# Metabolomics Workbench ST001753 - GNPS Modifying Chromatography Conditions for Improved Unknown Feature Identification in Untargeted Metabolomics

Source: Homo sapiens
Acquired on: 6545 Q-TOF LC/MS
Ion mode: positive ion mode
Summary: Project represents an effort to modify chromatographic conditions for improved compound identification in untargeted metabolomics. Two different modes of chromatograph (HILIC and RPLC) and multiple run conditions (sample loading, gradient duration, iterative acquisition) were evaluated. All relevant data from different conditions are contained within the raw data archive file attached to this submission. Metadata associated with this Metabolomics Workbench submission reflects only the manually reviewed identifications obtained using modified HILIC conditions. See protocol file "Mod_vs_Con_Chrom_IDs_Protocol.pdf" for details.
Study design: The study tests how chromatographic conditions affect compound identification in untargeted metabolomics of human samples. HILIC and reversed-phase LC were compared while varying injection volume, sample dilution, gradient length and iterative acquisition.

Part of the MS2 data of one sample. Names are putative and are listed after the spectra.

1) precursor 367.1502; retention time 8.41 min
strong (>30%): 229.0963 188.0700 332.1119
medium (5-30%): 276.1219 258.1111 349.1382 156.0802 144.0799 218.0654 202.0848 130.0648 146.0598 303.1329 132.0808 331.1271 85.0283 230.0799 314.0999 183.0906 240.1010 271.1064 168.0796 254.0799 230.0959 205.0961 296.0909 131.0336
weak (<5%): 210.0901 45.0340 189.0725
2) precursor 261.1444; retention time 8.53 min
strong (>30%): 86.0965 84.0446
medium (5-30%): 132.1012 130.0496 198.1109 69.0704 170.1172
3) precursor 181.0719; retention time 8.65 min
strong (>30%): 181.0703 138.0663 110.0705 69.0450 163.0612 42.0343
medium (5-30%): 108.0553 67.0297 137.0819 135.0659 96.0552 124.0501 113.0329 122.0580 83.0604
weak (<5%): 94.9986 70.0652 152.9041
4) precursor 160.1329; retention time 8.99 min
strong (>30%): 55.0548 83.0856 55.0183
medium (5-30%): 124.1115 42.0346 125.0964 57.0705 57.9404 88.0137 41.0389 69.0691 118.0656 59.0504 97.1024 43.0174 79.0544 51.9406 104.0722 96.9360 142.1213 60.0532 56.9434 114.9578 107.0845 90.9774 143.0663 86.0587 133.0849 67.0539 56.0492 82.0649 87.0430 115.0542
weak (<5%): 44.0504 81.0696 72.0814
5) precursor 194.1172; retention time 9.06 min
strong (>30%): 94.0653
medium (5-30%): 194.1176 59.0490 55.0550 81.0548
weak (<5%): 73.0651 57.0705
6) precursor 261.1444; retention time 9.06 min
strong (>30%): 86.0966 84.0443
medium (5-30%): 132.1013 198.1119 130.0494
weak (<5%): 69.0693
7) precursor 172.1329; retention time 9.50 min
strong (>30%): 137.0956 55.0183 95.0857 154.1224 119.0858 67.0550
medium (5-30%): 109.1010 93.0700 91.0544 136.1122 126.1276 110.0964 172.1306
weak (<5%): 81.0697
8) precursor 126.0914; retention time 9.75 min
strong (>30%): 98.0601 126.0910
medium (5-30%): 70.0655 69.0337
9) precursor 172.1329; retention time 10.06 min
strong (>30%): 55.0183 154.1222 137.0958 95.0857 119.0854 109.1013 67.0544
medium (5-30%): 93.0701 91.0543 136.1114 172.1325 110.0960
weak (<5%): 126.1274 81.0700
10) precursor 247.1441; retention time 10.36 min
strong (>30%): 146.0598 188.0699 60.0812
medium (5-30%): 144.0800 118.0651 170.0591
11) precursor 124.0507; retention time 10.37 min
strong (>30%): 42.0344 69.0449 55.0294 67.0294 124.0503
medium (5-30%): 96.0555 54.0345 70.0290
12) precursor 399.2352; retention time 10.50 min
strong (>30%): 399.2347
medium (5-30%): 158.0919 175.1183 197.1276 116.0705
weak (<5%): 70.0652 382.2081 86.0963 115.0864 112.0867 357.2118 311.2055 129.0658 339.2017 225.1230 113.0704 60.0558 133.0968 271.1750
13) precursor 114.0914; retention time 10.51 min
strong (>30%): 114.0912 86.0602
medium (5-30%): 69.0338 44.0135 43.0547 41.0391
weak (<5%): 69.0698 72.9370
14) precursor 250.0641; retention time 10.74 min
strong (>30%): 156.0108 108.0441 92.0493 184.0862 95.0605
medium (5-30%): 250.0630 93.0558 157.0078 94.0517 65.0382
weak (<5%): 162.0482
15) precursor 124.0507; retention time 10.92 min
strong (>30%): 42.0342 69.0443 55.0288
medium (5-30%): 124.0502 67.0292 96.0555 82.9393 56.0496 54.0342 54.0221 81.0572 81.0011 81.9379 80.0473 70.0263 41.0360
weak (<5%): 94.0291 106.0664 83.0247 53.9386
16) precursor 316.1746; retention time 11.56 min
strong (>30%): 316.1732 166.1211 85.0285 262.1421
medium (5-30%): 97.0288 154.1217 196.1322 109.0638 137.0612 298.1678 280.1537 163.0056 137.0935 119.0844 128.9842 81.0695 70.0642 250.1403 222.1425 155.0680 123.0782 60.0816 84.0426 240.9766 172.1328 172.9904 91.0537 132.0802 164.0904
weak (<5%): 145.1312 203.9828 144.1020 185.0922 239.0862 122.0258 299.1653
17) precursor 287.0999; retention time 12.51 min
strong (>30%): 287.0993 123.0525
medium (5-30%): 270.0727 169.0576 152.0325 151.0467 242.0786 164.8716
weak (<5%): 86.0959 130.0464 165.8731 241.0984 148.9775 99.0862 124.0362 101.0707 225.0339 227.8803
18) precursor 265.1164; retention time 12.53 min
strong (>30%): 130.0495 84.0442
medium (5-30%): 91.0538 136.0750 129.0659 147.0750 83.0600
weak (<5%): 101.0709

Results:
1 (367.1502): Tentative: 1-beta-D-Glucopyranosyl-L-tryptophan (C17H22N2O7, [M+H]+), NC(Cc1cn(C2OC(CO)C(O)C(O)C2O)c2ccccc12)C(=O)O, or a close isomer.
Peak assignments: 85.0283 C4H5O2+ | 130.0648 C9H8N+ | 132.0808 C9H10N+ | 144.0799 C10H10N+ | 146.0598 C9H8NO+ | 156.0802 C11H10N+ | 168.0796 C12H10N+ loss of C5H13NO7 | 183.0906 C12H11N2+ loss of C5H12O7 | 188.0700 C11H10NO2+ loss of C6H13NO5 | 202.0848 C12H12NO2+ loss of C5H11NO5 | 210.0901 C14H12NO+ loss of C3H11NO6 | 218.0654 C8H12NO6+ loss of C9H11NO | 229.0963 C13H13N2O2+ loss of C4H10O5 | 230.0799 C13H12NO3+ loss of C4H11NO4 | 240.1010 C15H14NO2+ loss of C2H9NO5 | 258.1111 C15H16NO3+ loss of C2H7NO4 | 276.1219 C15H18NO4+ loss of C2H5NO3 | 303.1329 C16H19N2O4+ loss of CH2O2 + H2O | 332.1119 C17H18NO6+ loss of H2O + NH3
2 (261.1444): C11H20N2O5, seen as [M+H]+. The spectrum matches gamma-Glutamylleucine, CC(C)CC(NC(=O)CCC(N)C(=O)O)C(=O)O (MSI level 2). Regioisomers cannot be ruled out by MS2.
Peak assignments: 84.0446 C4H6NO+ loss of C7H15NO4 | 86.0965 C5H12N+ loss of C6H9NO5 | 130.0496 C5H8NO3+ loss of C6H13NO2 | 132.1012 C6H14NO2+ loss of C5H7NO3 | 170.1172 C9H16NO2+ loss of C2H5NO3
3 (181.0719): [M+H]+, C7H8N4O2, Cn1cnc2c1c(=O)[nH]c(=O)n2C, Theobromine [level 2]. Class: Organoheterocyclic compounds > Imidazopyrimidines.
Peak assignments: 42.0343 C2H4N+ loss of C5H5N3O2 | 67.0297 C3H3N2+ loss of C4H6N2O2 | 69.0450 C3H5N2+ loss of C4H4N2O2 | 83.0604 C4H7N2+ loss of C3H2N2O2 | 96.0552 C4H6N3+ loss of C3H3NO2 | 108.0553 C5H6N3+ loss of C2H3NO2 | 110.0705 C5H8N3+ loss of C2HNO2 | 135.0659 C6H7N4+ loss of CH2O2 | 137.0819 C6H9N4+ loss of CO2 | 138.0663 C6H8N3O+ loss of HNCO | 163.0612 C7H7N4O+ loss of H2O | 181.0703 C7H9N4O2+ precursor
4 (160.1329): C8H17NO2, [M+H]+: Pregabalin or an isomer (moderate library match). C(C)(C)CC(CN)CC(=O)O Alternative with the same formula: 8-aminooctanoic acid (NCCCCCCCC(=O)O).
Peak assignments: 55.0183 C3H3O+ loss of C5H15NO | 55.0548 C4H7+ loss of C4H11NO2 | 57.0705 C4H9+ loss of C4H9NO2 | 67.0539 C5H7+ loss of C3H11NO2 | 69.0691 C5H9+ loss of C3H9NO2 | 79.0544 C6H7+ loss of C2H11NO2 | 81.0696 C6H9+ loss of C2H9NO2 | 82.0649 C5H8N+ loss of C3H10O2 | 83.0856 C6H11+ loss of C2H7NO2 | 107.0845 C8H11+ loss of 2 H2O + NH3 | 124.1115 C8H14N+ loss of 2 H2O | 125.0964 C8H13O+ loss of H2O + NH3
5 (194.1172): Ion formula C11H16NO2+; adduct and structure open. Confidence 0.99.
Peak assignments: 55.0550 C4H7+ loss of C7H9NO2 | 57.0705 C4H9+ loss of C7H7NO2 | 59.0490 C3H7O+ loss of C8H9NO | 73.0651 C4H9O+ loss of C7H7NO | 94.0653 C6H8N+ loss of C5H8O2 | 194.1176 C11H16NO2+ precursor
6 (261.1444): Level 2: gamma-Glutamylleucine | C11H20N2O5 | [M+H]+ | CC(C)CC(NC(=O)CCC(N)C(=O)O)C(=O)O Isomers are not excluded. Belongs to Organic acids and derivatives / Carboxylic acids and derivatives.
Peak assignments: 84.0443 C4H6NO+ loss of C7H15NO4 | 86.0966 C5H12N+ loss of C6H9NO5 | 130.0494 C5H8NO3+ loss of C6H13NO2 | 132.1013 C6H14NO2+ loss of C5H7NO3 | 198.1119 C10H16NO3+ loss of CH5NO2
7 (172.1329): Putatively gabapentin (C9H17NO2, [M+H]+): NCC1(CC(=O)O)CCCCC1.
Peak assignments: 55.0183 C3H3O+ loss of C6H15NO | 67.0550 C5H7+ loss of C4H11NO2 | 81.0697 C6H9+ loss of C3H9NO2 | 91.0544 C7H7+ loss of C2H11NO2 | 93.0700 C7H9+ loss of C2H9NO2 | 95.0857 C7H11+ loss of C2H7NO2 | 109.1010 C8H13+ loss of CH5NO2 | 110.0964 C7H12N+ loss of C2H6O2 | 119.0858 C9H11+ loss of 2 H2O + NH3 | 126.1276 C8H16N+ loss of CH2O2 | 136.1122 C9H14N+ loss of 2 H2O | 137.0956 C9H13O+ loss of H2O + NH3 | 154.1224 C9H16NO+ loss of H2O
8 (126.0914): Ion formula C7H12NO+; adduct and structure open. Confidence 1.00.
Peak assignments: 69.0337 C4H5O+ loss of C3H7N | 70.0655 C4H8N+ loss of C3H4O | 98.0601 C5H8NO+ loss of C2H4 | 126.0910 C7H12NO+ precursor
Structure candidates, most likely first: 0.34 1-(3-hydroxypropyl)pyrrolidin-2-one, O=C1CCCN1CCCO as [M+H-H2O]+ | 0.03 1-prop-2-enylpyrrolidin-2-one, C=CCN1CCCC1=O as [M+H]+ | 0.63 other
9 (172.1329): Neutral formula C9H17NO2 ([M+H]+); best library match gabapentin, SMILES NCC1(CC(=O)O)CCCCC1. Compound class: Organic acids and derivatives > Carboxylic acids and derivatives.
Peak assignments: 55.0183 C3H3O+ loss of C6H15NO | 67.0544 C5H7+ loss of C4H11NO2 | 81.0700 C6H9+ loss of C3H9NO2 | 91.0543 C7H7+ loss of C2H11NO2 | 93.0701 C7H9+ loss of C2H9NO2 | 95.0857 C7H11+ loss of C2H7NO2 | 109.1013 C8H13+ loss of CH5NO2 | 110.0960 C7H12N+ loss of C2H6O2 | 119.0854 C9H11+ loss of 2 H2O + NH3 | 126.1274 C8H16N+ loss of CH2O2 | 136.1114 C9H14N+ loss of 2 H2O | 137.0958 C9H13O+ loss of H2O + NH3 | 154.1222 C9H16NO+ loss of H2O | 172.1325 C9H18NO2+ precursor
10 (247.1441): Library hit: Hypaphorine; C14H18N2O2; [M+H]+; C[N+](C)(C)C(Cc1c[nH]c2ccccc12)C(=O)[O-]. (Organic acids and derivatives > Carboxylic acids and derivatives).
Peak assignments: 60.0812 C3H10N+ protonated trimethylamine | 118.0651 C8H8N+ loss of C6H11NO2 | 144.0800 C10H10N+ loss of C4H9NO2 | 146.0598 C9H8NO+ loss of C5H11NO | 170.0591 C11H8NO+ loss of C3H11NO | 188.0699 C11H10NO2+ loss of C3H9N
11 (124.0507): Ion formula C5H6N3O+; adduct and structure open.
Peak assignments: 42.0344 C2H4N+ loss of C3H2N2O | 54.0345 C3H4N+ loss of C2H2N2O | 55.0294 C2H3N2+ loss of C3H3NO | 67.0294 C3H3N2+ loss of C2H3NO | 69.0449 C3H5N2+ loss of C2HNO | 70.0290 C3H4NO+ loss of C2H2N2 | 96.0555 C4H6N3+ loss of CO | 124.0503 C5H6N3O+ precursor
12 (399.2352): Ion C17H31N6O5+, likely [M+H]+ of C17H30N6O5; structure open. Likely class: Polypeptides.
Peak assignments: 70.0652 C4H8N+ | 86.0963 C5H12N+ | 112.0867 C5H10N3+ | 113.0704 C5H9N2O+ | 115.0864 C5H11N2O+ | 116.0705 C5H10NO2+ | 129.0658 C5H9N2O2+ | 133.0968 C5H13N2O2+ | 158.0919 C6H12N3O2+ | 175.1183 C6H15N4O2+ | 197.1276 C10H17N2O2+ | 225.1230 C11H17N2O3+ loss of C6H14N4O2 | 271.1750 C12H23N4O3+ loss of C5H8N2O2 | 311.2055 C15H27N4O3+ loss of C2H4N2O2 | 339.2017 C16H27N4O4+ loss of CH4N2O | 357.2118 C16H29N4O5+ loss of CH2N2 | 382.2081 C17H28N5O5+ loss of NH3 | 399.2347 C17H31N6O5+ precursor
Structure candidates for C17H30N6O5 [M+H]+, most likely first: 0.45 CC(C)CC(NC(=O)C1CCC(=O)N1)C(=O)NC(CCCN=C(N)N)C(=O)O | 0.12 Pyroglutamylisoleucylarginine, CCC(C)C(NC(=O)C1CCC(=O)N1)C(=O)NC(CCCN=C(N)N)C(=O)O | 0.43 other
13 (114.0914): [M+H]+ of 1-Ethyl-2-pyrrolidinone (C6H11NO); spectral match. CCN1CCCC1=O.
Peak assignments: 41.0391 C3H5+ loss of C3H7NO | 43.0547 C3H7+ loss of C3H5NO | 44.0135 CH2NO+ loss of C5H10 | 69.0338 C4H5O+ loss of C2H7N | 86.0602 C4H8NO+ loss of C2H4 | 114.0912 C6H12NO+ precursor
14 (250.0641): Sulfapyridine, C11H11N3O2S, [M+H]+, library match (level 2). SMILES Nc1ccc(S(=O)(=O)Nc2ccccn2)cc1. Compound class: Benzenoids / Benzene and substituted derivatives.
Peak assignments: 65.0382 C5H5+ loss of C6H7N3O2S | 92.0493 C6H6N+ loss of C5H6N2O2S | 95.0605 C5H7N2+ loss of C6H5NO2S | 108.0441 C6H6NO+ loss of C5H6N2OS | 156.0108 C6H6NO2S+ loss of C5H6N2 | 184.0862 C11H10N3+ loss of H2O2S | 250.0630 C11H12N3O2S+ precursor
15 (124.0507): Ion C5H6N3O+, likely [M+H]+ of C5H5N3O; structure open. Confidence 0.94.
Peak assignments: 42.0342 C2H4N+ loss of C3H2N2O | 54.0342 C3H4N+ loss of C2H2N2O | 55.0288 C2H3N2+ loss of C3H3NO | 56.0496 C3H6N+ loss of C2N2O | 67.0292 C3H3N2+ loss of C2H3NO | 69.0443 C3H5N2+ loss of C2HNO | 83.0247 C3H3N2O+ loss of C2H3N | 96.0555 C4H6N3+ loss of CO | 124.0502 C5H6N3O+ precursor
16 (316.1746): Level 3: CAR 8:2;O2 | C15H25NO6 | [M+H]+.
Peak assignments: 60.0816 C3H10N+ | 70.0642 C4H8N+ | 81.0695 C6H9+ | 85.0285 C4H5O2+ | 91.0537 C7H7+ | 97.0288 C5H5O2+ | 109.0638 C7H9O+ | 119.0844 C9H11+ loss of C6H15NO6 | 132.0802 C9H10N+ loss of C6H16O6 | 144.1020 C7H14NO2+ loss of C8H12O4 | 154.1217 C9H16NO+ loss of C6H10O5 | 164.0904 C6H14NO4+ loss of C9H12O2 | 172.1328 C9H18NO2+ loss of C6H8O4 | 196.1322 C11H18NO2+ loss of C4H8O4 | 262.1421 C15H20NO3+ loss of 3 H2O | 280.1537 C15H22NO4+ loss of 2 H2O | 316.1732 C15H26NO6+ precursor
17 (287.0999): C13H16N2O4, seen as [M+Na]+; assigned to Phenylacetylglutamine, NC(=O)CCC(NC(=O)Cc1ccccc1)C(=O)O. Likely class: Carboxylic acids and derivatives. Confidence 0.91.
Peak assignments: 86.0959 C5H12N+ | 101.0707 C4H9N2O+ loss of C9H7NaO3 | 123.0525 C4H8N2NaO+ loss of C9H8O3 | 124.0362 C4H7NNaO2+ loss of C9H9NO2 | 130.0464 C3H9NNaO3+ loss of C10H7NO | 151.0467 C5H8N2NaO2+ loss of C8H8O2 | 169.0576 C5H10N2NaO3+ loss of C8H6O | 242.0786 C12H13NNaO3+ loss of CH3NO | 270.0727 C13H13NNaO4+ loss of NH3 | 287.0993 C13H16N2NaO4+ precursor
Structure candidates for C13H16N2O4 [M+Na]+, most likely first: 0.91 Phenylacetylglutamine, NC(=O)CCC(NC(=O)Cc1ccccc1)C(=O)O | 0.09 other
18 (265.1164): C13H16N2O4, seen as [M+H]+; assigned to Phenylacetylglutamine, NC(=O)CCC(NC(=O)Cc1ccccc1)C(=O)O. Likely class: Carboxylic acids and derivatives. Confidence 0.96.
Peak assignments: 83.0600 C4H7N2+ loss of C9H10O4 | 84.0442 C4H6NO+ loss of C9H11NO3 | 91.0538 C7H7+ benzyl/tropylium | 101.0709 C4H9N2O+ loss of C9H8O3 | 129.0659 C5H9N2O2+ loss of C8H8O2 | 130.0495 C5H8NO3+ loss of C8H9NO | 136.0750 C8H10NO+ loss of C5H7NO3
Structure candidates for C13H16N2O4 [M+H]+, most likely first: 0.96 Phenylacetylglutamine, NC(=O)CCC(NC(=O)Cc1ccccc1)C(=O)O | 0.04 other
